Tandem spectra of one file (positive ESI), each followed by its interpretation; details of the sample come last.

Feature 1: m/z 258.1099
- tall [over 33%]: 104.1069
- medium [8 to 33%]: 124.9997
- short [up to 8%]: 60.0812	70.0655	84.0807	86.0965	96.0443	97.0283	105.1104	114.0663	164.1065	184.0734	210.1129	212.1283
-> [M]+, C8H21NO6P, C[N+](C)(C)CCOP(=O)(O)OCC(O)CO, Glycero-3-phosphocholine [level 2]. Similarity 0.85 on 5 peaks. It comes off at 0.4 min.
Fragment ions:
- 60.0812 C3H10N+
- 86.0965 C5H12N+
- 104.1069 C5H14NO+
- 124.9997 C2H6O4P+
- 184.0734 C5H15NO4P+

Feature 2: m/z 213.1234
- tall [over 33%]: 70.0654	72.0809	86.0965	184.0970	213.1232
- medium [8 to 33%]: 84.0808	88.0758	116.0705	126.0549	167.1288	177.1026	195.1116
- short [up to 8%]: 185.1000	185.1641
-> Composition C10H17N2O3+; not identified further. Likely class: Carboxylic acids and derivatives. Confidence 1.00. It comes off at 0.6 min.
Fragment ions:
- 70.0654 C4H8N+
- 72.0809 C4H10N+
- 84.0808 C5H10N+
- 86.0965 C5H12N+
- 88.0758 C4H10NO+
- 116.0705 C5H10NO2+
- 126.0549 C6H8NO2+
- 177.1026 C10H13N2O+
- 184.0970 C9H14NO3+
- 213.1232 C10H17N2O3+ precursor

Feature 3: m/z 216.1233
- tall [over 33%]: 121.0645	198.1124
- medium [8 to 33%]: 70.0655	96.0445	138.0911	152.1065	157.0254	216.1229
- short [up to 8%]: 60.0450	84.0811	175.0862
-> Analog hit: swainsonine | OC1CN2CCCC(O)C2C1O | [M+H]+ | delta +42.0106 | +C2H2O. Formula C10H17NO4, [M+H]+. The scaffold is a hypothesis. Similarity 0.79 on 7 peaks. It comes off at 0.6 min.
Fragment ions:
- 60.0450 C2H6NO+
- 70.0655 C4H8N+
- 84.0811 C5H10N+
- 121.0645 C8H9O+
- 138.0911 C8H12NO+
- 152.1065 C9H14NO+
- 198.1124 C10H16NO3+
- 216.1229 C10H18NO4+ precursor

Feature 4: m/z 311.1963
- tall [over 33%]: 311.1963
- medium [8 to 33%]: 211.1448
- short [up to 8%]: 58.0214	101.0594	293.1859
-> Composition C16H27N2O4+; not identified further. Confidence 0.98. It comes off at 2.5 min.
Fragment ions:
- 101.0594 C5H9O2+
- 211.1448 C11H19N2O2+
- 293.1859 C16H25N2O3+
- 311.1963 C16H27N2O4+ precursor

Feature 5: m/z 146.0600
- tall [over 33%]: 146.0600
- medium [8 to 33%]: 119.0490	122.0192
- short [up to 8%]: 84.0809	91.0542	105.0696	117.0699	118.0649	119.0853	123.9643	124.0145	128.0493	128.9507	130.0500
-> Composition C9H8NO+; not identified further. Confidence 1.00. It comes off at 2.6 min.
Fragment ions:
- 91.0542 C7H7+
- 118.0649 C8H8N+
- 119.0490 C8H7O+
- 128.0493 C9H6N+
- 146.0600 C9H8NO+ precursor

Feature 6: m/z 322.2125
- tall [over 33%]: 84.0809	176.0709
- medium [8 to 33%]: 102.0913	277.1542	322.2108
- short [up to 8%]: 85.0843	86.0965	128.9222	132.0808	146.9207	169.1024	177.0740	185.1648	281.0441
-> Formula only (level 4): C17H27N3O3, [M+H]+. It comes off at 2.7 min.
Fragment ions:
- 84.0809 C5H10N+
- 102.0913 C5H12NO+
- 132.0808 C9H10N+
- 176.0709 C10H10NO2+
- 185.1648 C10H21N2O+
- 277.1542 C15H21N2O3+
- 322.2108 C17H28N3O3+ precursor

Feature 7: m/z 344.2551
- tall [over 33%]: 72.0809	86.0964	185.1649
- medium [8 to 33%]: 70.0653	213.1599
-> C17H34N3O4+; most likely C17H33N3O4 as [M+H]+. No structure assigned. Likely class: Polypeptides. Confidence 0.99. It comes off at 2.9 min.
Fragment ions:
- 70.0653 C4H8N+
- 72.0809 C4H10N+
- 86.0964 C5H12N+
- 185.1649 C10H21N2O+
- 213.1599 C11H21N2O2+

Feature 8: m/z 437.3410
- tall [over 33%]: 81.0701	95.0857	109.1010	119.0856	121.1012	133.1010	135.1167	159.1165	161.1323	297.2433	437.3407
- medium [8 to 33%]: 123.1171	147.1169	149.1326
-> Composition C30H45O2+; not identified further. Confidence 0.99. It comes off at 5.6 min.
Fragment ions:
- 81.0701 C6H9+
- 95.0857 C7H11+
- 109.1010 C8H13+
- 119.0856 C9H11+
- 121.1012 C9H13+
- 123.1171 C9H15+
- 133.1010 C10H13+
- 135.1167 C10H15+
- 147.1169 C11H15+
- 149.1326 C11H17+
- 159.1165 C12H15+
- 161.1323 C12H17+
- 437.3407 C30H45O2+ precursor

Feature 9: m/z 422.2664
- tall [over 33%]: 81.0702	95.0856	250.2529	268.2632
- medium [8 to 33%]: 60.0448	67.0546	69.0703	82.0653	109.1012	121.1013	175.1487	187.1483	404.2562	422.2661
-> Tentative composition C20H41NO6P+. Confidence 0.69. It comes off at 5.8 min.
Fragment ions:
- 60.0448 C2H6NO+
- 67.0546 C5H7+
- 69.0703 C5H9+
- 81.0702 C6H9+
- 82.0653 C5H8N+
- 95.0856 C7H11+
- 109.1012 C8H13+
- 121.1013 C9H13+
- 175.1487 C13H19+
- 187.1483 C14H19+
- 250.2529 C17H32N+
- 268.2632 C17H34NO+
- 404.2562 C20H39NO5P+
- 422.2661 C20H41NO6P+ precursor

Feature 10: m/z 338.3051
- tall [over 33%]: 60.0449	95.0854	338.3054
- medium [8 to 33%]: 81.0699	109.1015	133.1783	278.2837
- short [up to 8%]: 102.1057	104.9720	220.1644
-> Composition C21H40NO2+; not identified further. Confidence 1.00. It comes off at 7.0 min.
Fragment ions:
- 60.0449 C2H6NO+
- 81.0699 C6H9+
- 95.0854 C7H11+
- 109.1015 C8H13+
- 278.2837 C19H36N+
- 338.3054 C21H40NO2+ precursor

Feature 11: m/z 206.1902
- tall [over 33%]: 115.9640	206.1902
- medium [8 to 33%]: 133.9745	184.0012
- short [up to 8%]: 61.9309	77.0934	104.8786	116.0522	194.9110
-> No annotation. It comes off at 9.9 min.

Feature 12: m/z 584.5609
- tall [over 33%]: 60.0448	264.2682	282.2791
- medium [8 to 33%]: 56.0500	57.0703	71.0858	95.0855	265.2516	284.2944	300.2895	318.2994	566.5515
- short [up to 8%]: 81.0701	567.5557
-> C36H74NO4+; most likely C36H73NO4 as [M+H]+. No structure assigned. Confidence 0.99. It comes off at 10.8 min.
Fragment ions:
- 56.0500 C3H6N+
- 57.0703 C4H9+
- 60.0448 C2H6NO+
- 71.0858 C5H11+
- 81.0701 C6H9+
- 95.0855 C7H11+
- 264.2682 C18H34N+
- 265.2516 C18H33O+
- 282.2791 C18H36NO+
- 284.2944 C18H38NO+
- 300.2895 C18H38NO2+
- 318.2994 C18H40NO3+
- 566.5515 C36H72NO3+

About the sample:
Organism or sample type: Rattus
Mass spectrometer: Q Exactive
Preparation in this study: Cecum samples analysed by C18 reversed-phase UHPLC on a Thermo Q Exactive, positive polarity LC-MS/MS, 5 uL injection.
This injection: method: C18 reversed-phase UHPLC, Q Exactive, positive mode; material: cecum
Title: SEED - Rat Cecum
Accession: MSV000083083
